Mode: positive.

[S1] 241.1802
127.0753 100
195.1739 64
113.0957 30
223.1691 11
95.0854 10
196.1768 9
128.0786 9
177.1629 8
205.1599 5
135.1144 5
Ion formula probably C14H25O3+. (p = 0.84). Eluted at 221 s.
Peak assignments: 223.1691 C14H23O2+ loss of H2O; 205.1599 C14H21O+ loss of 2 H2O; 195.1739 C13H23O+ loss of CH2O2; 177.1629 C13H21+ loss of CH2O2 + H2O; 127.0753 C7H11O2+ loss of C7H14O; 113.0957 C7H13O+ loss of C7H12O2; 95.0854 C7H11+ loss of C7H14O3

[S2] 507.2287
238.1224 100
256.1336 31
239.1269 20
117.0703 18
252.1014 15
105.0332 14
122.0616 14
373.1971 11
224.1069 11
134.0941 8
C32H30N2O4, seen as [M+H]+. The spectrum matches Asperphenamate, O=C(NC(COC(=O)C(Cc1ccccc1)NC(=O)c1ccccc1)Cc1ccccc1)c1ccccc1 (MSI level 2). Eluted at 314 s.
Peak assignments: 256.1336 C16H18NO2+; 252.1014 C16H14NO2+; 238.1224 C16H16NO+; 224.1069 C15H14NO+; 117.0703 C9H9+; 105.0332 C7H5O+ benzoyl

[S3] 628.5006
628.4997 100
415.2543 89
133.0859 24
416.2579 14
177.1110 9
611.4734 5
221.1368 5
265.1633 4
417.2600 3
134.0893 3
Likely formula C32H66O10 ([M+NH4]+, ion C32H70NO10+). (p = 0.91). Eluted at 456 s.
Peak assignments: 628.4997 C32H70NO10+ (precursor); 611.4734 C32H67O10+ loss of NH3; 415.2543 C18H39O10+; 221.1368 C10H21O5+; 177.1110 C8H17O4+; 133.0859 C6H13O3+
Ranked candidates for C32H66O10 [M+NH4]+: CCCCCCCCCCCCCCOCCOCCOCCOCCOCCOCCOCCOCCOCCO 39%; CCCCCCCCCCCCC(C)OCCOCCOCCOCCOCCOCCOCCOCCOCCO (in silico) 4%; other 57%

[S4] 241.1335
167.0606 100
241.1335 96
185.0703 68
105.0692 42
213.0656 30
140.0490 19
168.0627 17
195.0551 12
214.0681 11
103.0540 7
Likely formula C15H16N2O ([M+H]+, ion C15H17N2O+). (p = 0.96). Eluted at 178 s.
Peak assignments: 241.1335 C15H17N2O+ (precursor); 185.0703 C11H9N2O+ loss of C4H8; 167.0606 C11H7N2+ loss of C4H10O; 140.0490 C10H6N+ loss of C5H11NO; 105.0692 C8H9+ loss of C7H8N2O; 103.0540 C8H7+ loss of C7H10N2O
Ranked candidates for C15H16N2O [M+H]+: 3-(2-methylpropoxy)-9H-pyrido[3,4-b]indole, CC(C)COc1cc2c(cn1)[nH]c1ccccc12 9%; 1-(2-methylpropoxy)-9H-pyrido[3,4-b]indole, CC(C)COc1nccc2c1[nH]c1ccccc12 9%; 3-butan-2-yloxy-9H-pyrido[3,4-b]indole, CCC(C)Oc1cc2c(cn1)[nH]c1ccccc12 6%; 3-butoxy-9H-pyrido[3,4-b]indole, CCCCOc1cc2c(cn1)[nH]c1ccccc12 4%; other 72%

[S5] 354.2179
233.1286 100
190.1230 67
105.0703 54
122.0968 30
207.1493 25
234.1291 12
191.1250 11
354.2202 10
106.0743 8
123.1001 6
Likely formula C21H27N3O2 ([M+H]+, ion C21H28N3O2+). (p = 0.98). Eluted at 189 s.
Peak assignments: 354.2202 C21H28N3O2+ (precursor); 233.1286 C13H17N2O2+ loss of C8H11N; 207.1493 C12H19N2O+ loss of C9H9NO; 190.1230 C12H16NO+ loss of C9H12N2O; 122.0968 C8H12N+; 105.0703 C8H9+

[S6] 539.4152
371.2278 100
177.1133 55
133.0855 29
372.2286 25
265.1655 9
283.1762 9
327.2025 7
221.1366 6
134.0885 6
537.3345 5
Likely formula C28H58O9 ([M+H]+, ion C28H59O9+). (p = 0.98). Eluted at 383 s.
Peak assignments: 371.2278 C16H35O9+ loss of C12H24; 327.2025 C14H31O8+; 283.1762 C12H27O7+; 265.1655 C12H25O6+; 133.0855 C6H13O3+
Ranked candidates for C28H58O9 [M+H]+: Octaethylene glycol monododecyl ether, CCCCCCCCCCCCOCCOCCOCCOCCOCCOCCOCCOCCO 46%; other 54%

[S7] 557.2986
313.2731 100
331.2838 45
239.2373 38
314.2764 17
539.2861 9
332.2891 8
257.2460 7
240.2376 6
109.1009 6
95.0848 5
Likely formula C25H48O11S ([M+H]+, ion C25H49O11S+). (p = 0.99). Eluted at 270 s.
Peak assignments: 539.2861 C25H47O10S+ loss of H2O; 331.2838 C19H39O4+; 313.2731 C19H37O3+; 257.2460 C16H33O2+; 239.2373 C16H31O+; 109.1009 C8H13+; 95.0848 C7H11+

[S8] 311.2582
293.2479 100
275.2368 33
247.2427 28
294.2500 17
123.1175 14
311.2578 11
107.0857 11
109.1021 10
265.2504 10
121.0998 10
The ion is C19H35O3+. (p = 1.00). Eluted at 288 s.
Peak assignments: 311.2578 C19H35O3+ (precursor); 293.2479 C19H33O2+ loss of H2O; 275.2368 C19H31O+ loss of 2 H2O; 247.2427 C18H31+ loss of CH2O2 + H2O; 123.1175 C9H15+ loss of C10H20O3; 109.1021 C8H13+; 107.0857 C8H11+

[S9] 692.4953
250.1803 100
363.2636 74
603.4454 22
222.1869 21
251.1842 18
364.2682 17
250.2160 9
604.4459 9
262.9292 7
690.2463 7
Likely formula C37H65N5O7 ([M+H]+, ion C37H66N5O7+). Likely class: Carboxylic acids and derivatives. (p = 0.92). Eluted at 297 s.
Peak assignments: 603.4454 C34H59N4O5+ loss of C3H7NO2; 363.2636 C21H35N2O3+; 250.2160 C16H28NO+; 250.1803 C15H24NO2+
Ranked candidates for C37H65N5O7 [M+H]+: C#CCCCCC(C)C(=O)N(C)C(C(=O)N(C)C(C(=O)NC(C(=O)N(C)C(C(=O)NC(C)C(=O)O)C(C)CC)C(C)CC)C(C)C)C(C)C (in silico) 22%; other 78%

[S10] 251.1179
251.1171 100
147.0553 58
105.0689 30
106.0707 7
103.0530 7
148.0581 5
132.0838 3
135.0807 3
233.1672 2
Likely formula C16H14N2O ([M+H]+, ion C16H15N2O+). (p = 0.97). Eluted at 199 s.
Peak assignments: 251.1171 C16H15N2O+ (precursor); 147.0553 C8H7N2O+ loss of C8H8; 135.0807 C9H11O+ loss of C7H4N2; 105.0689 C8H9+ loss of C8H6N2O

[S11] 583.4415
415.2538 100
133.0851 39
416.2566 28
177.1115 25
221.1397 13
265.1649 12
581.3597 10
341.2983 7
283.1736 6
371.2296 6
Likely formula C30H62O10 ([M+H]+, ion C30H63O10+). (p = 0.95). Eluted at 380 s.
Peak assignments: 415.2538 C18H39O10+ loss of C12H24; 371.2296 C16H35O9+; 283.1736 C12H27O7+; 265.1649 C12H25O6+; 221.1397 C10H21O5+; 177.1115 C8H17O4+; 133.0851 C6H13O3+
Ranked candidates for C30H62O10 [M+H]+: Polidocanol, CCCCCCCCCCCCOCCOCCOCCOCCOCCOCCOCCOCCOCCO 30%; CCCCCCCCCCC(C)OCCOCCOCCOCCOCCOCCOCCOCCOCCO (in silico) 3%; other 67%

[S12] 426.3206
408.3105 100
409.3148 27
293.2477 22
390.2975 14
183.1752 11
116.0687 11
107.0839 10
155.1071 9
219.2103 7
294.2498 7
Likely formula C24H43NO5 ([M+H]+, ion C24H44NO5+). (p = 0.91). Eluted at 260 s.
Peak assignments: 408.3105 C24H42NO4+ loss of H2O; 390.2975 C24H40NO3+ loss of 2 H2O; 293.2477 C19H33O2+ loss of C5H11NO3; 219.2103 C16H27+; 183.1752 C12H23O+; 155.1071 C9H15O2+

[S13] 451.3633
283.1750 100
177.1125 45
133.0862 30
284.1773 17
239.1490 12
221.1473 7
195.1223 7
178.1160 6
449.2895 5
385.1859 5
Likely formula C24H50O7 ([M+H]+, ion C24H51O7+). Likely class: Organooxygen compounds. (p = 0.99). Eluted at 387 s.
Peak assignments: 283.1750 C12H27O7+ loss of C12H24; 239.1490 C10H23O6+; 195.1223 C8H19O5+
Ranked candidates for C24H50O7 [M+H]+: Hexaethylene glycol monododecyl ether, CCCCCCCCCCCCOCCOCCOCCOCCOCCOCCO 30%; CCCCCCCCCCC(C)OCCOCCOCCOCCOCCOCCO (in silico) 6%; CC(C)CC(C)CC(CC(C)C)OCCOCCOCCOCCOCCOCCO 5%; other 59%

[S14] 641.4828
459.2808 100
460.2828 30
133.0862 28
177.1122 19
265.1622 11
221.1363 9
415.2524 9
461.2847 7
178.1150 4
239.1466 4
Likely formula C33H68O11 ([M+H]+, ion C33H69O11+). (p = 0.93). Eluted at 417 s.
Peak assignments: 459.2808 C20H43O11+ loss of C13H26; 415.2524 C18H39O10+; 177.1122 C8H17O4+; 133.0862 C6H13O3+
Ranked candidates for C33H68O11 [M+H]+: CCCCCCCCCCCC(C)OCCOCCOCCOCCOCCOCCOCCOCCOCCOCCO 24%; C13-Alcohol-10-ethoxylate, CCCCCCCCCCCCCOCCOCCOCCOCCOCCOCCOCCOCCOCCOCCO 4%; other 72%

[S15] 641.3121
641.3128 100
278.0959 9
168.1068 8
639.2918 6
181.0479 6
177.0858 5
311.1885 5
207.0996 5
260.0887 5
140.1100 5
Level 4: C33H37FN10O3 | [M+H]+. Eluted at 210 s.

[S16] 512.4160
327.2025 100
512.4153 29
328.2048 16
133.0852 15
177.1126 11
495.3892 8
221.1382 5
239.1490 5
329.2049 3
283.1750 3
Likely formula C26H54O8 ([M+NH4]+, ion C26H58NO8+). Likely class: Organooxygen compounds. (p = 0.95). Eluted at 383 s.
Peak assignments: 512.4153 C26H58NO8+ (precursor); 495.3892 C26H55O8+ loss of NH3; 327.2025 C14H31O8+ loss of C12H27N; 239.1490 C10H23O6+; 221.1382 C10H21O5+; 177.1126 C8H17O4+; 133.0852 C6H13O3+
Ranked candidates for C26H54O8 [M+NH4]+: Dodecylheptaglycol, CCCCCCCCCCCCOCCOCCOCCOCCOCCOCCOCCO 18%; CCCCCCCCCCC(C)OCCOCCOCCOCCOCCOCCOCCO (in silico) 7%; CCCCCCCC(CCCC)OCCOCCOCCOCCOCCOCCOCCO 6%; other 69%

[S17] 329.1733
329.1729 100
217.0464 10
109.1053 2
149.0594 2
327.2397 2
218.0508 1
The ion is C18H26NaO4+. (p = 0.93). Eluted at 438 s.
Peak assignments: 329.1729 C18H26NaO4+ (precursor); 217.0464 C10H10NaO4+ loss of C8H16; 149.0594 C9H9O2+ loss of C9H17NaO2

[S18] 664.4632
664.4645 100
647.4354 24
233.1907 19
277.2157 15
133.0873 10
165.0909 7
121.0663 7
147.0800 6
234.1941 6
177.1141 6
The ion is C34H66NO11+. Likely class: Benzene and substituted derivatives. (p = 0.99). Eluted at 323 s.
Peak assignments: 664.4645 C34H66NO11+ (precursor); 647.4354 C34H63O11+ loss of NH3; 277.2157 C18H29O2+; 233.1907 C16H25O+; 177.1141 C11H15NO+•; 165.0909 C10H13O2+; 147.0800 C10H11O+

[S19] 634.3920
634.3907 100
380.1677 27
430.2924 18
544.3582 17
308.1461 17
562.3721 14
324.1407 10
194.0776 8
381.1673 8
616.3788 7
The ion is best explained as C35H49FN7O3+. Eluted at 417 s.
Peak assignments: 634.3907 C35H49FN7O3+ (precursor); 616.3788 C35H47FN7O2+ loss of H2O; 562.3721 C33H48N5O3+ loss of C2HFN2; 544.3582 C32H43FN7+ loss of C3H6O3; 381.1673 C19H21N6O3+; 380.1677 C23H23FNO3+; 324.1407 C20H19FNO2+

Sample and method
Source: Cyanobacteria
MS platform: maXis
Study: Cyanobacteria Plate 32 33 34
